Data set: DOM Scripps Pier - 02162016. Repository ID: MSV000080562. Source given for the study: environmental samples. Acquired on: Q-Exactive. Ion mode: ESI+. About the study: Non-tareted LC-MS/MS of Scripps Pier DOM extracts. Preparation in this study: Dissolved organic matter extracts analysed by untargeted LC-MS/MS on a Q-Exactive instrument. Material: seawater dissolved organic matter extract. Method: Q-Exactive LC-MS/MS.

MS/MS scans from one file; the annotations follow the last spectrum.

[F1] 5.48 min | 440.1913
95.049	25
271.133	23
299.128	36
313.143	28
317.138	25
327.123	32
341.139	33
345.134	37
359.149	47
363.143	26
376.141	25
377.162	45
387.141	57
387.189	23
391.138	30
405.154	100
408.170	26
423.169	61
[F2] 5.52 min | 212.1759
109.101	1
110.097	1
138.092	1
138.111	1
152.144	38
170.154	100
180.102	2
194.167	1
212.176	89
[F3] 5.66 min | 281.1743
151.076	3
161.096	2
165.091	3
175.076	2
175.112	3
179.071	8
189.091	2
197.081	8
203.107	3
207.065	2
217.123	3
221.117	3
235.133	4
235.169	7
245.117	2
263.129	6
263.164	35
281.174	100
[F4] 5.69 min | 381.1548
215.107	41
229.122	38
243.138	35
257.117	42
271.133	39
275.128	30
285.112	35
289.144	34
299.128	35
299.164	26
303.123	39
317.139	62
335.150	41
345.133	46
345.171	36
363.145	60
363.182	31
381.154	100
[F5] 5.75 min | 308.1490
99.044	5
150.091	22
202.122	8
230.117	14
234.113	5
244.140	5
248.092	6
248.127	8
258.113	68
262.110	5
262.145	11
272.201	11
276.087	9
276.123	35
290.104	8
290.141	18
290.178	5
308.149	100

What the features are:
F1 (440.1913): Ion formula C21H30NO9+; adduct and structure open.
Annotated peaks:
- m/z 95.049 C6H7O+
- m/z 271.133 C17H19O3+
- m/z 299.128 C18H19O4+
- m/z 313.143 C19H21O4+
- m/z 317.138 C18H21O5+
- m/z 327.123 C19H19O5+
- m/z 341.139 C20H21O5+ (loss of CH9NO4)
- m/z 345.134 C19H21O6+ (loss of C2H9NO3)
- m/z 359.149 C20H23O6+ (loss of CH7NO3)
- m/z 387.189 C18H29NO8+•
- m/z 391.138 C20H23O8+ (loss of CH7NO)
- m/z 405.154 C21H25O8+ (loss of H2O + NH3)
F2 (212.1759): C11H22N3O+; most likely C11H21N3O as [M+H]+. No structure assigned.
Annotated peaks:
- m/z 152.144 C10H18N+ (loss of CH4N2O)
- m/z 170.154 C10H20NO+ (loss of CH2N2)
- m/z 212.176 precursor
F3 (281.1743): C16H25O4+; most likely C16H24O4 as [M+H]+. No structure assigned.
Annotated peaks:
- m/z 151.076 C9H11O2+
- m/z 161.096 C11H13O+
- m/z 165.091 C10H13O2+
- m/z 175.112 C12H15O+
- m/z 179.071 C10H11O3+
- m/z 197.081 C10H13O4+ (loss of C6H12)
- m/z 203.107 C13H15O2+ (loss of C3H10O2)
- m/z 217.123 C14H17O2+ (loss of C2H8O2)
- m/z 235.133 C14H19O3+ (loss of C2H6O)
- m/z 235.169 C15H23O2+ (loss of CH2O2)
- m/z 263.164 C16H23O3+ (loss of H2O)
- m/z 281.174 precursor
F4 (381.1548): C19H25O8+; most likely C19H24O8 as [M+H]+. No structure assigned.
Annotated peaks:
- m/z 215.107 C14H15O2+
- m/z 229.122 C15H17O2+
- m/z 243.138 C16H19O2+
- m/z 257.117 C16H17O3+
- m/z 271.133 C17H19O3+
- m/z 275.128 C16H19O4+
- m/z 285.112 C17H17O4+ (loss of C2H8O4)
- m/z 289.144 C17H21O4+ (loss of C2H4O4)
- m/z 299.128 C18H19O4+ (loss of CH6O4)
- m/z 303.123 C17H19O5+ (loss of C2H6O3)
- m/z 317.139 C18H21O5+ (loss of CH2O2 + H2O)
- m/z 335.150 C18H23O6+ (loss of CH2O2)
- m/z 345.133 C19H21O6+ (loss of 2 H2O)
- m/z 363.145 C19H23O7+ (loss of H2O)
- m/z 381.154 precursor
F5 (308.1490): C16H22NO5+; most likely C16H21NO5 as [M+H]+. No structure assigned.
Annotated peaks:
- m/z 99.044 C5H7O2+
- m/z 150.091 C9H12NO+
- m/z 230.117 C14H16NO2+ (loss of C2H6O3)
- m/z 234.113 C13H16NO3+ (loss of C3H6O2)
- m/z 248.092 C13H14NO4+ (loss of C3H8O)
- m/z 258.113 C15H16NO3+ (loss of CH6O2)
- m/z 262.145 C15H20NO3+ (loss of CH2O2)
- m/z 276.123 C15H18NO4+ (loss of CH4O)
- m/z 308.149 precursor
